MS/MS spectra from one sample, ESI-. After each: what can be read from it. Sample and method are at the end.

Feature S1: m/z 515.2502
strong (>30%): 515.250 [C25H39O11- (precursor)]
medium (5-30%): 117.035 [C8H5O-] 119.050 [C8H7O-] 123.009 125.025 [C6H5O3-] 139.004 145.030 [C9H5O2-] 151.004 161.061 [C10H9O2-] 163.040 [C9H7O3-] 169.014 [C7H5O5-] 205.051 [C11H9O4-] 235.062 [C12H11O5-] 265.072 [C13H13O6-]
Interpretation: Ion formula probably C25H39O11-. Estimated probability 0.50. Energy setting: 27.5.

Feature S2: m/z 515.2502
strong (>30%): 515.250 [C25H39O11- (precursor)]
medium (5-30%): 123.009 125.025 [C6H5O3-] 151.004 169.014 [C7H5O5-]
weak (<5%): 59.014 [C2H3O2-] 71.014 [C3H3O2-] 95.014 [C5H3O2-] 107.014 111.009 [C5H3O3-] 139.004 140.012 [C6H4O4-•] 141.020 [C6H5O4-] 168.007 [C7H4O5-•]
Interpretation: Ion formula probably C25H39O11-. Estimated probability 0.50. Energy setting: 27.5.

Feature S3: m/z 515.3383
strong (>30%): 515.338 [C31H47O6- (precursor)]
weak (<5%): 59.014 [C2H3O2-] 96.960 145.029 [C9H5O2-] 469.333 [C30H45O4- (CH2O2 lost)]
Interpretation: The ion is C31H47O6-. Estimated probability 0.99. Energy setting: 27.5.

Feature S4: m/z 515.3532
strong (>30%): 163.113 [C11H15O-] 339.233 [C23H31O2-] 515.353 [C35H47O3- (precursor)]
medium (5-30%): 283.171 [C19H23O2-] 340.237 351.233 [C24H31O2-]
weak (<5%): 177.129 208.110 282.163
Interpretation: C35H47O3-; most likely C35H48O3 as [M-H]-. No structure assigned. Class: Benzene and substituted derivatives. Estimated probability 1.00. Energy setting: 27.5.

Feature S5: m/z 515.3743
strong (>30%): 59.014 [C2H3O2-] 455.354 [C30H47O3- (C2H4O2 lost)]
medium (5-30%): 457.358
weak (<5%): 267.196 456.356
Interpretation: The ion is C32H51O5-. Estimated probability 0.98. Energy setting: 27.5.

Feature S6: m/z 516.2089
strong (>30%): 61.988
medium (5-30%): 59.014 [C2H3O2-]
weak (<5%): 71.014 [C3H3O2-] 89.025 96.960 101.024 169.014 208.996
Interpretation: Level 4: C23H34NO12-. Energy setting: 27.5.

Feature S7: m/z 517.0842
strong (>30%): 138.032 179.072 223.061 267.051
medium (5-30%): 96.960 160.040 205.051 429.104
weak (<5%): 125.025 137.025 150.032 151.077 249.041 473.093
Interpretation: No confident match or formula. Energy setting: 27.5.

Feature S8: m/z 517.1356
strong (>30%): 137.025 [C7H5O3-] 355.082 [C19H15O7-]
medium (5-30%): 159.045 [C10H7O2-] 160.053 161.061 [C10H9O2-] 189.056 [C11H9O3-] 205.051 [C11H9O4-]
weak (<5%): 83.014 [C4H3O2-] 121.030 [C7H5O2-] 133.066 233.046 [C12H9O5-] 311.093 356.086 517.136 [C25H25O12- (precursor)]
Interpretation: C25H25O12-; most likely C25H26O12 as [M-H]-. No structure assigned. Estimated probability 0.82. Energy setting: 27.5.

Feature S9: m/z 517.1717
strong (>30%): 145.030 [C9H5O2-] 307.083 [C15H15O7-]
medium (5-30%): 117.035 [C8H5O-] 119.050 [C8H7O-] 161.025 [C9H5O3-] 163.040 [C9H7O3-] 176.048 179.035 [C9H7O4-] 194.059 [C10H10O4-•] 209.082 [C11H13O4-] 517.171 [C26H29O11- (precursor)]
weak (<5%): 71.014 146.033 308.087
Interpretation: C26H29O11-; most likely C26H30O11 as [M-H]-. No structure assigned. Estimated probability 0.99. Energy setting: 27.5.

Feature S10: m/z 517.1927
strong (>30%): 135.045 [C8H7O2-] 145.030 [C9H5O2-] 179.035 [C9H7O4-]
medium (5-30%): 59.014 [C2H3O2-] 71.014 [C3H3O2-] 89.025 [C3H5O3-] 117.035 [C8H5O-] 119.051 [C8H7O-] 125.025 [C6H5O3-] 169.014 [C7H5O5-] 202.027 293.089 [C11H17O9-] 307.083 [C15H15O7-] 473.106
Interpretation: The ion is C23H33O13-. Estimated probability 0.99. Energy setting: 27.5.

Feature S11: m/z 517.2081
strong (>30%): 145.030 [C9H5O2-]
medium (5-30%): 59.014 [C2H3O2-] 117.035 [C8H5O-] 119.050 [C8H7O-] 147.045 [C9H7O2-] 161.061 [C10H9O2-] 163.040 [C9H7O3-] 207.103 [C12H15O3-] 369.156 [C18H25O8-]
weak (<5%): 71.014 [C3H3O2-] 85.030 101.024 146.033 163.113
Interpretation: C27H33O10-; most likely C27H34O10 as [M-H]-. No structure assigned. Estimated probability 0.95. Energy setting: 27.5.

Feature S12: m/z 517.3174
strong (>30%): 487.307 [C29H43O6- (CH2O lost)] 517.317 [C30H45O7- (precursor)]
medium (5-30%): 59.014 [C2H3O2-] 423.291 [C28H39O3- (C2H6O4 lost)] 425.306 [C28H41O3- (C2H4O4 lost)] 443.317 [C28H43O4- (C2H2O3 lost)] 455.317 [C29H43O4- (CH2O3 lost)] 473.326 485.328
weak (<5%): 409.274 457.295 469.296 [C29H41O5- (CH4O2 lost)] 488.310 499.307 [C30H43O6- (H2O lost)]
Interpretation: The ion is C30H45O7-. Estimated probability 1.00. Energy setting: 27.5.

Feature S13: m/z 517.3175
strong (>30%): 59.014 [C2H3O2-] 393.316 [C28H41O-] 437.307 [C29H41O3- (CH4O4 lost)] 481.297 [C30H41O5- (2 H2O lost)] 517.317 [C30H45O7- (precursor)]
medium (5-30%): 61.988 97.030 [C5H5O2-] 365.286 [C26H37O-] 383.295 427.282 455.316 469.299 499.307 [C30H43O6- (H2O lost)]
weak (<5%): 473.330
Interpretation: The ion is C30H45O7-. Estimated probability 0.99. Energy setting: 27.5.

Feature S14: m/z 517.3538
strong (>30%): 485.328 [C30H45O5- (CH4O lost)]
medium (5-30%): 73.030 [C3H5O2-] 407.296 [C28H39O2-] 486.331
weak (<5%): 57.035 392.272 439.322 517.351 [C31H49O6- (precursor)]
Interpretation: C31H49O6-; most likely C31H50O6 as [M-H]-. No structure assigned. Estimated probability 0.98. Energy setting: 27.5.
Chance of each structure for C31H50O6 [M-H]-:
- 24% COC(=O)C12CCC(C)C(C)C1C1=CCC3C4(C)CC(O)C(O)C(C)(CO)C4C(O)CC3(C)C1(C)CC2
- 6% COC(=O)C12CCC(C)C(C)(O)C1C1=CCC3C4(C)CC(O)C(O)C(C)(CO)C4CCC3(C)C1(C)CC2
- 3% COC1C=C2C3CC(C)(C)CCC3(C(=O)O)CCC2(C)C2(C)CCC3C(C)(CO)C(O)C(O)CC3(C)C12
- 67% none of these

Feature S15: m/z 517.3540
strong (>30%): 59.014 [C2H3O2-]
medium (5-30%): 409.312 [C28H41O2-]
weak (<5%): 489.322
Interpretation: The ion is C31H49O6-. Class: Steroids and steroid derivatives. Estimated probability 0.98. Energy setting: 27.5.

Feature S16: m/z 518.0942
strong (>30%): 160.041 [C9H6NO2-]
medium (5-30%): 125.025 [C6H5O3-] 169.014 [C7H5O5-] 313.057 [C13H13O9-] 366.083 [C16H16NO9-] 474.104 [C22H20NO11- (CO2 lost)] 518.094 [C23H20NO13- (precursor)]
weak (<5%): 107.014 116.051 151.004 161.044 204.029
Interpretation: C23H20NO13- fits the precursor and fragments; [M-H]- of C23H21NO13. Structure not assigned. Energy setting: 27.5.

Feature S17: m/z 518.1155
strong (>30%): 169.014 [C7H5O5-] 331.067 [C13H15O10-]
medium (5-30%): 59.014 [C2H3O2-] 100.040 [C4H6NO2-] 123.009 125.025 [C6H5O3-] 142.051 [C6H8NO3-] 151.004 160.040 [C9H6NO2-] 191.035 [C10H7O4-] 211.025 [C9H7O6-] 219.030 [C11H7O5-] 237.039 443.082
Interpretation: Formula C20H25NO15 ([M-H]-), rings plus double bonds: 9. No structure assigned. Energy setting: 27.5.

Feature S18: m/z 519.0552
strong (>30%): 125.025 [C6H5O3-] 169.014 [C7H5O5-] 483.079 [C20H19O14- (HCl lost)]
medium (5-30%): 99.009 [C4H3O3-] 137.025 [C7H5O3-] 191.035 [C10H7O4-] 211.025 [C9H7O6-] 219.030 [C11H7O5-] 237.040 [C11H9O6-] 281.031 [C12H9O8-] 323.040 331.066 383.061 443.083 [C18H19O13- (C2HClO lost)]
Interpretation: C20H20ClO14-; most likely C20H20O14 as [M+Cl]-. No structure assigned. Estimated probability 0.95. Energy setting: 27.5.
Chance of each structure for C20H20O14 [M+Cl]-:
- 10% Hamamelitannin, O=C(OCC1OC(O)C(O)(COC(=O)c2cc(O)c(O)c(O)c2)C1O)c1cc(O)c(O)c(O)c1
- 7% O=CC(O)C(O)C(OC(=O)c1cc(O)c(O)c(O)c1)C(O)COC(=O)c1cc(O)c(O)c(O)c1
- 83% none of these

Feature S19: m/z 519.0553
strong (>30%): 125.025 [C6H5O3-] 169.014 [C7H5O5-] 483.079 [C20H19O14- (HCl lost)]
medium (5-30%): 99.009 [C4H3O3-] 137.025 [C7H5O3-] 191.035 [C10H7O4-] 211.025 [C9H7O6-] 219.030 [C11H7O5-] 237.040 [C11H9O6-] 281.030 [C12H9O8-] 323.042 [C14H11O9-] 331.067 [C13H15O10-] 383.062 [C16H15O11-] 443.084 [C18H19O13- (C2HClO lost)]
Interpretation: C20H20ClO14-; most likely C20H20O14 as [M+Cl]-. No structure assigned. Estimated probability 0.95. Energy setting: 27.5.
Chance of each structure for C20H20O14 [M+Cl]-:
- 10% Hamamelitannin, O=C(OCC1OC(O)C(O)(COC(=O)c2cc(O)c(O)c(O)c2)C1O)c1cc(O)c(O)c(O)c1
- 7% O=CC(O)C(O)C(OC(=O)c1cc(O)c(O)c(O)c1)C(O)COC(=O)c1cc(O)c(O)c(O)c1
- 83% none of these

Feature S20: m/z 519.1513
strong (>30%): 121.030 [C7H5O2-] 519.151 [C25H27O12- (precursor)]
medium (5-30%): 59.014 [C2H3O2-] 123.009 125.025 [C6H5O3-] 139.004 151.004 169.014 [C7H5O5-] 337.093 [C16H17O8-] 397.114 [C18H21O10-]
weak (<5%): 71.014 [C3H3O2-] 107.014 168.006 [C7H4O5-•] 235.061 [C12H11O5-]
Interpretation: C25H27O12-; most likely C25H28O12 as [M-H]-. No structure assigned. Estimated probability 0.99. Energy setting: 27.5.

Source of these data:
Organism listed for the study: Punica granatum
Instrument: Q Exactive
Project: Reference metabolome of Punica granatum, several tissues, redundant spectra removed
